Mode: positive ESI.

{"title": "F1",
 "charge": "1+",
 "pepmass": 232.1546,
 "peaks": {"60.0813": [10, "C3H10N+"],"84.0809": 2,"85.0286": [100, "C4H5O2+"],"86.0320": 4,"111.9684": 3,"126.0914": 5,"173.0662": 3,"173.0810": [17, "C8H13O4+ (loss of C3H9N)"],"217.1074": 4,"232.1546": [37, "precursor"]}}
ID: C11H21NO4, seen as [M+H]+: CAR 4:0. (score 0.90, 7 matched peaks). tR 0.5 min.

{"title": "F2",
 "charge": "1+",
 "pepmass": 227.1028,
 "peaks": {"58.0656": 3,"63.0365": 3,"67.0454": 3,"70.0655": [42, "C4H8N+"],"80.0388": 2,"84.0446": [56, "C4H6NO+"],"87.0442": 6,"90.9766": 7,"92.0629": 3,"105.0336": 3,"107.0855": 3,"111.0443": 5,"113.0455": 3,"116.0708": [100, "C5H10NO2+"],"117.0741": 5,"127.1124": 3,"128.9512": 4,"139.9943": 3,"144.0203": 3,"149.0598": 24,"163.9403": 10,"181.0975": [18, "C9H13N2O2+ (loss of CH2O2)"],"209.0921": [11, "C10H13N2O3+ (loss of H2O)"],"220.7585": 3,"227.1028": [29, "precursor"]}}
ID: [M+H]+ of C10H14N2O4. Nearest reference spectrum PyroGlu-Pro, O=C1CCC(C(=O)N2CCCC2C(=O)O)N1; the fit is partial, so an isomer is as likely. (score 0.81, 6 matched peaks). tR 0.6 min.

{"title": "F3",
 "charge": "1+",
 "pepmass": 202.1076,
 "peaks": {"55.0184": 3,"79.0545": 3,"85.0286": [15, "C4H5O2+"],"93.0700": 3,"107.0492": [8, "C7H7O+ (loss of C2H9NO3)"],"121.0650": [30, "C8H9O+ (loss of CH7NO3)"],"122.0683": 3,"139.0756": [8, "C8H11O2+ (loss of CH5NO2)"],"145.0497": 4,"149.0600": [50, "C9H9O2+ (loss of 2 H2O + NH3)"],"150.0633": 5,"167.0705": [14, "C9H11O3+ (loss of H2O + NH3)"],"185.0810": [100, "C9H13O4+ (loss of NH3)"],"186.0843": 11,"202.1075": [10, "precursor"]}}
ID: Ion formula C9H16NO4+; adduct and structure open. (p = 1.00). tR 1.1 min.

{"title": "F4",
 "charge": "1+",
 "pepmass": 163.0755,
 "peaks": {"58.0656": 5,"60.0813": 17,"62.9822": 4,"81.0700": 3,"84.9599": 3,"85.0286": [12, "C4H5O2+ (loss of C6H6)"],"90.0552": 10,"95.0492": 3,"102.0549": 3,"102.0916": 6,"103.0391": 25,"105.0337": [100, "C7H5O+ (loss of C3H6O)"],"106.0371": 7,"116.0707": 13,"119.0493": 2,"119.9755": 3,"120.0445": 3,"123.0443": [6, "C7H7O2+ (loss of C3H4)"],"127.0755": 19,"128.9509": 2,"130.0500": 3,"144.0658": 2,"145.0321": 3,"147.0479": 2,"163.0756": [27, "precursor"]}}
ID: Likely formula C10H10O2 ([M+H]+, ion C10H11O2+). (p = 0.98). tR 0.4 min.
Possible structures for C10H10O2 [M+H]+ (probability): Benzoylacetone, CC(=O)CC(=O)c1ccccc1 (0.30); Allyl benzoate, C=CCOC(=O)c1ccccc1 (0.18); 1-(7-methoxycyclohepta-1,3,4,6-tetraen-1-yl)ethanone, COC1=CC=C=CC=C1C(C)=O (0.05); other (0.47)

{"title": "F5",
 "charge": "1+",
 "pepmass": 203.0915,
 "peaks": {"55.0183": [14, "C3H3O+"],"70.0655": 4,"79.0545": [17, "C6H7+"],"81.0701": [4, "C6H9+"],"83.0493": [6, "C5H7O+"],"83.0858": 4,"85.0286": [61, "C4H5O2+"],"93.0701": [15, "C7H9+"],"97.0651": [8, "C6H9O+"],"100.0245": 9,"107.0494": [23, "C7H7O+ (loss of C2H8O4)"],"109.0650": [17, "C7H9O+ (loss of C2H6O4)"],"111.0441": 4,"111.0807": [7, "C7H11O+ (loss of C2H4O4)"],"121.0650": [100, "C8H9O+ (loss of CH6O4)"],"122.0682": 6,"123.0805": [9, "C8H11O+ (loss of CH4O4)"],"125.0600": [14, "C7H9O2+ (loss of C2H6O3)"],"126.0552": 4,"128.9511": 8,"138.0550": 4,"139.0755": [58, "C8H11O2+ (loss of CH2O2 + H2O)"],"140.0788": 7,"141.0912": [6, "C8H13O2+ (loss of CH2O3)"],"145.0500": 3,"149.0599": [93, "C9H9O2+ (loss of 3 H2O)"],"150.0631": 11,"163.9408": 4,"167.0705": [34, "C9H11O3+ (loss of 2 H2O)"],"169.0862": 20,"179.9813": 10,"179.9899": 3,"185.0811": [39, "C9H13O4+ (loss of H2O)"],"187.0966": 5,"197.9917": 5,"203.0915": [5, "precursor"]}}
ID: Ion formula C9H15O5+; adduct and structure open. (p = 0.98). tR 0.6 min.

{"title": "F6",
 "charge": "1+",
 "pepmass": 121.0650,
 "peaks": {"56.0500": 9,"56.9653": 15,"58.0656": 12,"61.0401": 66,"62.9296": 9,"70.0130": 28,"74.0603": 14,"79.0182": [100, "C5H3O+ (loss of C3H6)"],"79.0545": [21, "C6H7+ (loss of C2H2O)"],"84.9599": 18,"88.0233": 49,"91.0543": [9, "C7H7+ (loss of CH2O)"],"91.9752": 6,"93.0449": 8,"93.0700": [23, "C7H9+ (loss of CO)"],"94.0402": 7,"94.0651": 7,"95.0493": [11, "C6H7O+ (loss of C2H2)"],"95.8681": 6,"97.0078": 14,"100.0245": 7,"103.0544": [49, "C8H7+ (loss of H2O)"],"105.0336": [25, "C7H5O+ (loss of CH4)"],"105.0700": 9,"121.0649": [26, "precursor"]}}
ID: Ion formula C8H9O+; adduct and structure open. (p = 1.00). tR 0.6 min.

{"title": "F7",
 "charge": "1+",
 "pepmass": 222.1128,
 "peaks": {"58.0657": [52, "C3H8N+"],"60.0813": [4, "C3H10N+"],"73.0287": 2,"79.0545": [6, "C6H7+"],"84.0810": [5, "C5H10N+"],"91.0544": [15, "C7H7+"],"93.0701": [19, "C7H9+"],"101.0599": [13, "C5H9O2+"],"105.0337": [5, "C7H5O+"],"113.9639": 10,"118.0413": 4,"119.0493": [50, "C8H7O+"],"120.0529": 4,"121.0649": [7, "C8H9O+"],"123.0802": [2, "C8H11O+ (loss of C4H5NO2)"],"135.0442": [12, "C8H7O2+ (loss of C4H9NO)"],"136.0760": [6, "C8H10NO+ (loss of C4H6O2)"],"137.9643": 7,"141.9588": 11,"145.0501": 2,"149.0234": [8, "C8H5O3+ (loss of C4H11N)"],"155.9749": 12,"156.9828": 8,"159.9456": 3,"159.9693": 5,"163.0392": [11, "C9H7O3+ (loss of C3H9N)"],"163.0756": [3, "C10H11O2+ (loss of C2H5NO)"],"165.0547": [24, "C9H9O3+ (loss of C3H7N)"],"174.9930": 3,"177.9566": 7,"178.1228": [56, "C11H16NO+ (loss of CO2)"],"179.1261": 5,"182.9622": 3,"186.0838": 3,"200.9722": 10,"222.1128": [100, "precursor"]}}
ID: Ion formula C12H16NO3+; adduct and structure open. (p = 1.00). tR 1.1 min.

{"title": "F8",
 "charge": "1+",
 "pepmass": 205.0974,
 "peaks": {"118.0652": [7, "C8H8N+ (loss of C3H5NO2)"],"132.0809": [4, "C9H10N+ (loss of C2H3NO2)"],"144.0810": [12, "C10H10N+ (loss of CH3NO2)"],"146.0602": [79, "C9H8NO+ (loss of C2H5NO)"],"147.0635": 8,"159.0919": [8, "C10H11N2+ (loss of CH2O2)"],"170.0602": [4, "C11H8NO+ (loss of H2O + NH3)"],"188.0707": [100, "C11H10NO2+ (loss of NH3)"],"189.0741": 13}}
ID: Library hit: Tryptophan; C11H12N2O2; [M+H]+; NC(Cc1c[nH]c2ccccc12)C(=O)O. The spectrum does not separate it from O=C(O)CNCc1c[nH]c2ccccc12. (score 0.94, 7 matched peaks). tR 0.9 min.

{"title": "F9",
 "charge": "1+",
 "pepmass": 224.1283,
 "peaks": {"58.0657": [13, "C3H8N+"],"60.0813": [9, "C3H10N+"],"73.0289": [1, "C3H5O2+"],"79.0545": [9, "C6H7+"],"87.0442": [2, "C4H7O2+"],"91.0543": [4, "C7H7+"],"93.0700": [32, "C7H9+"],"94.0734": 1,"100.1122": [1, "C6H14N+"],"101.0598": [3, "C5H9O2+"],"105.0335": [3, "C7H5O+"],"112.9792": 1,"113.9639": 6,"119.0492": [4, "C8H7O+"],"120.0525": 2,"121.0649": [21, "C8H9O+"],"132.9590": 2,"137.9643": 7,"141.9587": 6,"155.9748": 12,"156.9750": 2,"156.9827": 4,"159.9459": 4,"159.9691": 4,"165.0548": [32, "C9H9O3+ (loss of C3H9N)"],"166.0582": 3,"172.9526": 2,"173.9310": 1,"174.9936": 2,"177.9566": 8,"178.1228": [3, "C11H16NO+ (loss of CH2O2)"],"179.1263": 2,"179.9947": 2,"182.9617": 3,"200.9726": 11,"224.1284": [100, "precursor"]}}
ID: Ion formula C12H18NO3+; adduct and structure open. (p = 1.00). tR 0.8 min.

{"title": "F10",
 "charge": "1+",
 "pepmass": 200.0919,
 "peaks": {"69.0702": [4, "C5H9+"],"70.0654": [4, "C4H8N+"],"74.0968": 5,"84.0809": [81, "C5H10N+"],"85.0650": [9, "C5H9O+"],"85.0844": 4,"90.9478": 6,"112.0760": [5, "C6H10NO+ (loss of C3H4O3)"],"113.9638": 17,"115.9796": 14,"122.0603": [8, "C7H8NO+ (loss of C2H6O3)"],"123.0806": [5, "C8H11O+ (loss of CH3NO3)"],"126.0915": [47, "C7H12NO+ (loss of C2H2O3)"],"127.0949": 5,"128.1435": 4,"128.9508": 19,"131.9744": 51,"132.9696": 6,"135.9456": 4,"140.0708": [17, "C7H10NO2+ (loss of C2H4O2)"],"144.1021": [100, "C7H14NO2+ (loss of C2O2)"],"145.1055": 8,"146.9614": 6,"149.9850": 10,"154.0865": [7, "C8H12NO2+ (loss of CH2O2)"],"155.9750": 6,"157.0974": 6,"158.9615": 6,"159.9693": 20,"172.0970": [72, "C8H14NO3+ (loss of CO)"],"173.1007": 4,"177.9561": 5,"177.9798": 7,"182.0816": [6, "C9H12NO3+ (loss of H2O)"],"183.0652": 4,"200.0919": [18, "precursor"]}}
ID: Ion formula C9H14NO4+; adduct and structure open. (p = 0.99). tR 0.4 min.
Possible structures for C9H13NO4 [M+H]+ (probability): 1-(2-oxopropanoyl)piperidine-2-carboxylic acid, CC(=O)C(=O)N1CCCCC1C(=O)O (0.16); other (0.84)

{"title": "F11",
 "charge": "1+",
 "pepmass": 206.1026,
 "peaks": {"56.9653": 3,"58.0656": 6,"69.0702": [7, "C5H9+"],"81.0338": [5, "C5H5O+"],"84.0810": 4,"84.9599": 22,"85.0285": 3,"90.9478": 4,"97.0649": [48, "C6H9O+"],"100.0758": 3,"103.0391": 3,"111.0442": [52, "C6H7O2+ (loss of C2H9NO3)"],"116.9632": 3,"120.0810": 71,"125.0599": [100, "C7H9O2+ (loss of CH7NO3)"],"126.0633": 7,"131.0004": 3,"131.0340": 3,"131.0492": 3,"143.0704": [22, "C7H11O3+ (loss of CH5NO2)"],"146.0604": 5,"147.0333": 3,"153.0548": [98, "C8H9O3+ (loss of 2 H2O + NH3)"],"154.0579": 8,"161.0112": 4,"161.0262": 6,"161.0487": 32,"166.0866": 19,"171.0653": [87, "C8H11O4+ (loss of H2O + NH3)"],"172.0684": 6,"177.0209": 7,"179.0212": 12,"179.0592": 20,"184.9694": 4,"189.0436": 41,"190.0864": 8}}
ID: Likely formula C8H12O5 ([M+NH4]+, ion C8H16NO5+). (p = 0.99). tR 0.5 min.

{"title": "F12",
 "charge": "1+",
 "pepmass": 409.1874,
 "peaks": {"102.9132": 4,"116.0819": 3,"138.9516": 3,"146.0604": [21, "C9H8NO+"],"188.0707": [100, "C11H10NO2+"],"189.0738": 9,"205.0975": [34, "C11H13N2O2+"],"214.9530": 4,"374.2520": 4,"378.3799": 4}}
ID: Ion formula C22H25N4O4+; adduct and structure open. Class: Indoles and derivatives. (p = 0.99). tR 0.9 min.
Possible structures for C11H12N2O2 [2M+H]+ (probability): Tryptophan, NC(Cc1c[nH]c2ccccc12)C(=O)O (0.30); other (0.70)

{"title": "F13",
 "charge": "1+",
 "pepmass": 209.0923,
 "peaks": {"70.0655": 4,"74.0240": [13, "C2H4NO2+"],"88.0394": [2, "C3H6NO2+"],"94.0652": [100, "C6H8N+"],"95.0686": 7,"99.0078": [13, "C4H3O3+"],"104.0496": [5, "C7H6N+"],"105.0336": 13,"118.0652": [10, "C8H8N+ (loss of C2H5NO3)"],"120.0445": [20, "C7H6NO+ (loss of C3H7NO2)"],"129.0184": 8,"132.0445": [3, "C8H6NO+ (loss of C2H7NO2)"],"136.0759": [40, "C8H10NO+ (loss of C2H3NO2)"],"137.0794": 4,"139.0027": 2,"146.0602": [61, "C9H8NO+ (loss of CH5NO2)"],"147.0289": 4,"147.0634": 6,"149.0599": 24,"150.0552": [34, "C8H8NO2+ (loss of C2H5NO)"],"151.0587": 2,"157.0134": 3,"163.0866": [8, "C9H11N2O+ (loss of CH2O2)"],"164.0708": [8, "C9H10NO2+ (loss of CH3NO)"],"174.0551": [31, "C10H8NO2+ (loss of H2O + NH3)"],"175.0584": 4,"192.0656": [60, "C10H10NO3+ (loss of NH3)"],"192.1018": 4,"193.0690": 7,"209.0925": [3, "precursor"]}}
ID: Kynurenine, C10H12N2O3, [M+H]+, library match (level 2). SMILES O=C(CC(N)C(=O)O)c1ccccc1N. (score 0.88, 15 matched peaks). tR 0.5 min.

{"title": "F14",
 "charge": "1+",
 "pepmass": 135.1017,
 "peaks": {"55.9350": 8,"59.0497": [100, "C3H7O+ (loss of C3H8O2)"],"60.0530": 3,"73.0287": [7, "C3H5O2+ (loss of C3H10O)"],"73.0652": [5, "C4H9O+ (loss of C2H6O2)"],"90.9478": 5,"91.0543": 6,"97.0077": 3,"118.0653": 5,"119.0164": 4}}
ID: Likely formula C6H14O3 ([M+H]+, ion C6H15O3+). Class: Organooxygen compounds. (p = 0.97). tR 0.6 min.
Possible structures for C6H14O3 [M+H]+ (probability): Diglyme, COCCOCCOC (0.44); poly(propylene glycol) macromolecule, CC(O)COC(C)CO (0.04); other (0.52)

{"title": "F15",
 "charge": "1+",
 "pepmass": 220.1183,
 "peaks": {"57.0704": 3,"59.0497": 2,"67.0546": 2,"69.0702": [5, "C5H9+"],"70.0291": 2,"72.0447": [8, "C3H6NO+"],"73.0287": 2,"85.0286": 3,"85.0650": [7, "C5H9O+"],"86.0966": 2,"90.0551": [100, "C3H8NO2+"],"91.0584": 3,"95.0493": 4,"98.0238": [6, "C4H4NO2+"],"103.0755": [7, "C5H11O2+"],"116.0343": [16, "C4H6NO3+"],"119.0493": 2,"121.0650": [5, "C8H9O+ (loss of CH9NO4)"],"124.0759": [12, "C7H10NO+ (loss of C2H8O4)"],"142.0864": [6, "C7H12NO2+ (loss of C2H6O3)"],"149.0599": [10, "C9H9O2+ (loss of H9NO3)"],"166.0863": 3,"167.0704": 2,"174.1127": 3,"175.0867": 2,"178.1229": 3,"184.0970": [23, "C9H14NO3+ (loss of 2 H2O)"],"185.0810": [9, "C9H13O4+ (loss of H2O + NH3)"],"185.1003": 2,"202.1075": [32, "C9H16NO4+ (loss of H2O)"],"203.0914": 3,"203.1109": 4,"220.1182": [37, "precursor"]}}
ID: Ion formula C9H18NO5+; adduct and structure open. (p = 1.00). tR 0.5 min.

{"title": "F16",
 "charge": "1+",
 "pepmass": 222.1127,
 "peaks": {"58.0656": [57, "C3H8N+"],"59.0734": 4,"60.0813": [6, "C3H10N+"],"79.0544": [6, "C6H7+"],"85.0287": [3, "C4H5O2+"],"91.0544": [20, "C7H7+"],"93.0701": [17, "C7H9+"],"101.0598": [10, "C5H9O2+"],"105.0336": [3, "C7H5O+"],"113.9639": 10,"118.0414": 3,"119.0493": [56, "C8H7O+"],"120.0525": 4,"121.0650": [16, "C8H9O+"],"131.9747": 2,"134.0270": 5,"135.0442": [17, "C8H7O2+ (loss of C4H9NO)"],"137.9644": 6,"141.9587": 7,"149.0236": [9, "C8H5O3+ (loss of C4H11N)"],"155.9749": 14,"156.9827": 5,"158.0601": [3, "C10H8NO+ (loss of C2H8O2)"],"159.9458": 4,"163.0387": [11, "C9H7O3+ (loss of C3H9N)"],"165.0549": [22, "C9H9O3+ (loss of C3H7N)"],"172.9522": 5,"176.0708": [4, "C10H10NO2+ (loss of C2H6O)"],"177.9566": 7,"178.0861": [4, "C10H12NO2+ (loss of C2H4O)"],"178.1228": [47, "C11H16NO+ (loss of CO2)"],"179.1262": 7,"182.9619": 4,"200.9728": 14,"204.0656": 3,"222.1127": [100, "precursor"]}}
ID: Ion formula C12H16NO3+; adduct and structure open. (p = 1.00). tR 0.4 min.

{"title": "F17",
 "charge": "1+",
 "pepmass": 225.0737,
 "peaks": {"58.0656": 27,"59.0497": [7, "C3H7O+"],"60.0813": 15,"65.0444": 4,"69.9347": 4,"79.0546": [26, "C6H7+"],"87.0443": [19, "C4H7O2+"],"90.9768": 26,"91.0544": [16, "C7H7+"],"93.0700": [92, "C7H9+"],"94.0733": 9,"113.9638": 10,"119.0493": [6, "C8H7O+"],"121.0649": [70, "C8H9O+"],"141.9588": 11,"144.8873": 5,"155.9750": 11,"156.9754": 6,"156.9831": 5,"159.9692": 8,"165.0548": [100, "C9H9O3+ (loss of H5NaO2)"],"166.0581": 17,"166.0861": 5,"177.9566": 9,"200.9729": 5,"225.0739": [60, "precursor"]}}
ID: Ion formula C9H14NaO5+; adduct and structure open. Another ion of the same compound would help confirm this. (p = 0.97). tR 0.8 min.

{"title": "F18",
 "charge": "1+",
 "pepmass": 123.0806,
 "peaks": {"55.9350": 4,"56.9653": 7,"65.9177": 3,"67.0547": [5, "C5H7+ (loss of C3H4O)"],"68.0891": 3,"70.0129": 6,"78.0738": 3,"79.0181": [43, "C5H3O+ (loss of C3H8)"],"79.0545": [33, "C6H7+ (loss of C2H4O)"],"80.0497": 10,"81.0701": [6, "C6H9+ (loss of C2H2O)"],"88.0232": 17,"89.0598": 8,"95.0492": [7, "C6H7O+ (loss of C2H4)"],"95.0607": 3,"95.0856": [5, "C7H11+ (loss of CO)"],"96.0446": 15,"97.0072": 3,"100.0243": 3,"105.0336": 7,"106.0080": 3,"107.0607": 3,"107.0701": 3,"112.0396": 3,"119.0924": 3,"123.0805": [100, "precursor"]}}
ID: Likely formula C8H10O ([M+H]+, ion C8H11O+). (p = 0.99). tR 0.7 min.

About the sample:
Source: Mus musculus
MS platform: Q Exactive
Method: C18 positive mode DDA Q Exactive
Material: serum
Study: Maternal Infant Mouse Antibiotics
Accession: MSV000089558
